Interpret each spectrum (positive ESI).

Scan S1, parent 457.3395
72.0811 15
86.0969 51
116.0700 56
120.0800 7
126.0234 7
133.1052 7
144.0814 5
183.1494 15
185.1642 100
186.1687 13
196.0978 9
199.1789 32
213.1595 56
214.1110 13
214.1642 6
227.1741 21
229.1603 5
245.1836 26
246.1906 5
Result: The ion is C23H45N4O5+. Confidence 1.00. tR 231 s.

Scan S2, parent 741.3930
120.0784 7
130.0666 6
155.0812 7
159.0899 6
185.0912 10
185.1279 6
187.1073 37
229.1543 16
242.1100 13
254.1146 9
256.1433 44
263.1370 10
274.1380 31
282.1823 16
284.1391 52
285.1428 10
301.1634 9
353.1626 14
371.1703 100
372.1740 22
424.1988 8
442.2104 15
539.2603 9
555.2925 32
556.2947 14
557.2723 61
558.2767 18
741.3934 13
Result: Likely formula C36H52N8O9 ([M+H]+, ion C36H53N8O9+). Confidence 0.95. tR 219 s.
Ranked candidates for C36H52N8O9 [M+H]+: 0.12 CCC(C)C(NC(=O)C(C)N)C(=O)N1CCCC1C(=O)NC(Cc1c[nH]c2ccccc12)C(=O)NC(CO)C(=O)N1CCCC1C(=O)NC(C)C(=O)O (in silico); 0.88 none of these

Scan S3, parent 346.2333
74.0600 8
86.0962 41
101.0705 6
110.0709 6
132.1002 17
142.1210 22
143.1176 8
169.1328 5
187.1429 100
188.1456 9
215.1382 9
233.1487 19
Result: Likely formula C16H31N3O5 ([M+H]+, ion C16H32N3O5+). Confidence 0.94. tR 183 s.

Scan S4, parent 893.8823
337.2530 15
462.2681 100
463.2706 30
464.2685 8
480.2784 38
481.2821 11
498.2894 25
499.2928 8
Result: Unknown. tR 230 s.

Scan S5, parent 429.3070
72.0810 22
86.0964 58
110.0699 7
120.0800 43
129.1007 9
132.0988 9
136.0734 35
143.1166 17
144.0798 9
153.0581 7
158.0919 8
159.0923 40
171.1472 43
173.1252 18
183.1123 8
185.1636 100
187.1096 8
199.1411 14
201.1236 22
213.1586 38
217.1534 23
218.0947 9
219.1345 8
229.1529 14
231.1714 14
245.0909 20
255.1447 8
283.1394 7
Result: Peaks explained: 217.1534 C10H21N2O3+, 213.1586 C11H21N2O2+, 185.1636 C10H21N2O+, 171.1472 C9H19N2O+, 86.0964 C5H12N+, 72.0810 C4H10N+. Likely formula C21H40N4O5 ([M+H]+, ion C21H41N4O5+). Confidence 0.95. tR 197 s.

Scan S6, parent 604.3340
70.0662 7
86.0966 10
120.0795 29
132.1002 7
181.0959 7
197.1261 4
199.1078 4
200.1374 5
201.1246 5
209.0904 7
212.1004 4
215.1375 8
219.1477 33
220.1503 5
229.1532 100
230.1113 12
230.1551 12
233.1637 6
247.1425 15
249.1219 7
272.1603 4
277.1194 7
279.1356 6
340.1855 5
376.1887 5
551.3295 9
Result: Fragments: 247.1425 C14H19N2O2+, 229.1532 C11H21N2O3+, 219.1477 C13H19N2O+. Likely formula C30H45N5O8 ([M+H]+, ion C30H46N5O8+). Confidence 0.96. tR 214 s.
Ranked candidates for C30H45N5O8 [M+H]+: 0.04 CC(C)CC(NC(=O)C1CCCN1C(=O)C(CCC(=O)O)NC(=O)C(Cc1ccccc1)NC(=O)C(N)C(C)C)C(=O)O (in silico); 0.04 CCC(C)C(NC(=O)C1CCCN1C(=O)C(CCC(=O)O)NC(=O)C(Cc1ccccc1)NC(=O)C(N)C(C)C)C(=O)O (in silico); 0.03 CCC(C)C(NC(=O)C1CCCN1C(=O)C(CCC(=O)O)NC(=O)C(NC(=O)C(N)Cc1ccccc1)C(C)C)C(=O)O (in silico); 0.89 none of these

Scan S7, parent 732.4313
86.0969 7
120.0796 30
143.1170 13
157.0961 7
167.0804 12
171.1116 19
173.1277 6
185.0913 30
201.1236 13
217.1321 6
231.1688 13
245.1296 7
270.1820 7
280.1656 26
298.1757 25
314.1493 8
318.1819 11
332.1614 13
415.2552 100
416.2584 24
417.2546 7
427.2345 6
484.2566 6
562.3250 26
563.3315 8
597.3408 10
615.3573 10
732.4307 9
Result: Likely formula C36H57N7O9 ([M+H]+, ion C36H58N7O9+). Confidence 0.92. tR 236 s.

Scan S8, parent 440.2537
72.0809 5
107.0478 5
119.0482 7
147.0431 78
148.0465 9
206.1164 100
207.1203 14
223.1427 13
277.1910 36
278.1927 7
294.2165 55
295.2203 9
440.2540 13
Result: Assigned ions: 294.2165 C16H28N3O2+, 277.1910 C16H25N2O2+, 206.1164 C12H16NO2+, 147.0431 C9H7O2+. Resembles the [M+H]+ spectrum of Dicoumaroyl Spermidine (O=C(C=Cc1ccc(O)cc1)NCCCCNCCCNC(=O)C=Cc1ccc(O)cc1, m/z 438.2387); the precursor differs by +H2. (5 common, 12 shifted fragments) That gives C25H33N3O4 ([M+H]+). Reads as two more hydrogens (a reduced form). The link is tentative. tR 183 s.

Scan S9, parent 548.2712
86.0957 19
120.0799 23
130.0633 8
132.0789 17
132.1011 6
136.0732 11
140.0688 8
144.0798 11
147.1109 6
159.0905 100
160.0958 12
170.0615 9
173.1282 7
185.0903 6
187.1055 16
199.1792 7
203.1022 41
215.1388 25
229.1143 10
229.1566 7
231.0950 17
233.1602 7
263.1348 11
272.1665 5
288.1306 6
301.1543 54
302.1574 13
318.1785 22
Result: Assigned ions: 301.1543 C17H21N2O3+, 203.1022 C8H15N2O4+, 159.0905 C10H11N2+. Likely formula C26H37N5O8 ([M+H]+, ion C26H38N5O8+). Likely class: Polypeptides. Confidence 0.96. tR 212 s.

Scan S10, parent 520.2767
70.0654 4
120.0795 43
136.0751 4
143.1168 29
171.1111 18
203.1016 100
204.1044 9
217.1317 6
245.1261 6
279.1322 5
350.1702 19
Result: Likely formula C25H37N5O7 ([M+H]+, ion C25H38N5O7+). Likely class: Polypeptides. Confidence 0.99. tR 180 s.

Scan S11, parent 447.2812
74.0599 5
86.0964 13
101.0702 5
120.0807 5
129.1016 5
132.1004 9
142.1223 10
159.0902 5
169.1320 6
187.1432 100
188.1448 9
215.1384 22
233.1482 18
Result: Likely formula C20H38N4O7 ([M+H]+, ion C20H39N4O7+). Confidence 0.96. tR 194 s.

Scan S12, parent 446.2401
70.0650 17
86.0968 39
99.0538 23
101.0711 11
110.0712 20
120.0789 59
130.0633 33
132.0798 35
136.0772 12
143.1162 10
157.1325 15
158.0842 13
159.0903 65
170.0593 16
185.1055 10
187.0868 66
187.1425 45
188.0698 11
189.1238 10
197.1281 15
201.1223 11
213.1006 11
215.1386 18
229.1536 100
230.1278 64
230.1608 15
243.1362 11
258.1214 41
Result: Likely formula C22H31N5O5 ([M+H]+, ion C22H32N5O5+). Confidence 0.96. tR 196 s.
Ranked candidates for C22H31N5O5 [M+H]+: 0.21 CC(N)C(=O)NC(Cc1c[nH]c2ccccc12)C(=O)NC(C)C(=O)NC(C(=O)O)C(C)C (in silico); 0.79 none of these

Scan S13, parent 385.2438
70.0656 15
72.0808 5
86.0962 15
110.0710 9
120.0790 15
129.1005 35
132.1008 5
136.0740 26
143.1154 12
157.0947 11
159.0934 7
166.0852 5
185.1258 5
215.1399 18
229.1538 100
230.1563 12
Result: Assigned ions: 229.1538 C11H21N2O3+, 136.0740 C8H10NO+, 129.1005 C6H13N2O+, 110.0710 C5H8N3+, 86.0962 C5H12N+, 70.0656 C4H8N+. Likely formula C18H32N4O5 ([M+H]+, ion C18H33N4O5+). Confidence 0.96. tR 178 s.
Ranked candidates for C18H32N4O5 [M+H]+: 0.12 CCC(C)C(NC(=O)C1CCCN1C(=O)C(NC(=O)CN)C(C)C)C(=O)O (in silico); 0.05 CC(C)CC(NC(=O)C1CCCN1C(=O)C(NC(=O)CN)C(C)C)C(=O)O (in silico); 0.83 none of these

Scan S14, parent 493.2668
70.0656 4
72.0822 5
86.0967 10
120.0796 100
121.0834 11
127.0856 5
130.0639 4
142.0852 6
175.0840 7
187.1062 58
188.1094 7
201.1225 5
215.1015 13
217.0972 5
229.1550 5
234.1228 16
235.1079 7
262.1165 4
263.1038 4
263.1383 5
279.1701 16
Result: Likely formula C24H36N4O7 ([M+H]+, ion C24H37N4O7+). Likely class: Polypeptides. Confidence 0.97. tR 217 s.
Ranked candidates for C24H36N4O7 [M+H]+: 0.07 CC(C)CC(NC(=O)C(Cc1ccccc1)NC(=O)C(NC(=O)C(N)CC(=O)O)C(C)C)C(=O)O (in silico); 0.03 CCC(C)C(NC(=O)C(Cc1ccccc1)NC(=O)C(NC(=O)C(N)CC(=O)O)C(C)C)C(=O)O (in silico); 0.90 none of these

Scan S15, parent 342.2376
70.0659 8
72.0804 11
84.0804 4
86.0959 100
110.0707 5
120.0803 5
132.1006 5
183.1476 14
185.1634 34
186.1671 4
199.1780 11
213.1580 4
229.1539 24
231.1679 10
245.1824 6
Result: Likely formula C17H31N3O4 ([M+H]+, ion C17H32N3O4+). Confidence 0.97. tR 187 s.

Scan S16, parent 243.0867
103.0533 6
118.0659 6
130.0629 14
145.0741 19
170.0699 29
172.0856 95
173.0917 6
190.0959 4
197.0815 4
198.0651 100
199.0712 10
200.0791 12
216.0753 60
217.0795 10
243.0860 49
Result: Peaks explained: 198.0651 C11H8N3O+, 172.0856 C10H10N3+. Putatively lumichrome (C12H10N4O2, [M+H]+): Cc1cc2nc3c(=O)[nH]c(=O)[nH]c3nc2cc1C. Class: Organoheterocyclic compounds > Pteridines and derivatives. tR 211 s.

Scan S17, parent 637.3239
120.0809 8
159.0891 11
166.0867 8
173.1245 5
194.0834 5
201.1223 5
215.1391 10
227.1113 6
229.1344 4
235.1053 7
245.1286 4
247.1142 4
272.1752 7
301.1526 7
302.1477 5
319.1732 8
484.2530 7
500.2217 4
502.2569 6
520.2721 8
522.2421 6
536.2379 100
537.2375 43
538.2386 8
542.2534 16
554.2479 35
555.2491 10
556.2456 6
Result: No confident match or formula. tR 236 s.

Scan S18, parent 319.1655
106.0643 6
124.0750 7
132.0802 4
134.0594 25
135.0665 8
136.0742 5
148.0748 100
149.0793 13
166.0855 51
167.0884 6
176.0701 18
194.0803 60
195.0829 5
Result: The ion is C17H23N2O4+. Confidence 0.99. tR 235 s.

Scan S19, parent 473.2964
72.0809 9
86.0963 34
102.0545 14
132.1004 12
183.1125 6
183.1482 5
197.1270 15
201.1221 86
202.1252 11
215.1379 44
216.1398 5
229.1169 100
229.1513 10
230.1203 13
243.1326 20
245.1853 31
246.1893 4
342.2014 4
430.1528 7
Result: Assigned ions: 229.1169 C10H17N2O4+, 215.1379 C10H19N2O3+, 201.1221 C9H17N2O3+. Likely formula C22H40N4O7 ([M+H]+, ion C22H41N4O7+). Confidence 0.96. tR 202 s.

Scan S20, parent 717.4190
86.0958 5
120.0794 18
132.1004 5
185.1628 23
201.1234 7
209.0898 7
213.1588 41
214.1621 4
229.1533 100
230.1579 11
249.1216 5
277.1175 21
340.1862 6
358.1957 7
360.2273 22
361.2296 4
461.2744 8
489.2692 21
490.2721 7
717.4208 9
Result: Likely formula C36H56N6O9 ([M+H]+, ion C36H57N6O9+). Confidence 0.99. tR 240 s.

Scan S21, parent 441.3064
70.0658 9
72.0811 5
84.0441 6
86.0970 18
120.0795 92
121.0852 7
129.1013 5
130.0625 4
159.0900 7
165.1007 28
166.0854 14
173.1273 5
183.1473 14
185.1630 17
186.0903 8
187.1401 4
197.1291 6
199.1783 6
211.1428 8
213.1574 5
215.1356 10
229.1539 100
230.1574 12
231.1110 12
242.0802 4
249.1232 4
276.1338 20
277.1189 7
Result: Likely formula C22H40N4O5 ([M+H]+, ion C22H41N4O5+). Confidence 0.94. tR 206 s.

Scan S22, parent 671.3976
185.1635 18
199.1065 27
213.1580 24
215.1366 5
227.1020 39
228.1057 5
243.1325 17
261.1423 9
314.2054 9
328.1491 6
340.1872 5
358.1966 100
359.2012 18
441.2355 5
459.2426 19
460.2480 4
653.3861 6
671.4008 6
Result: Likely formula C31H54N6O10 ([M+H]+, ion C31H55N6O10+). Confidence 0.94. tR 212 s.

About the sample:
Organism or sample type: Mus musculus
Acquired on: impact
Method: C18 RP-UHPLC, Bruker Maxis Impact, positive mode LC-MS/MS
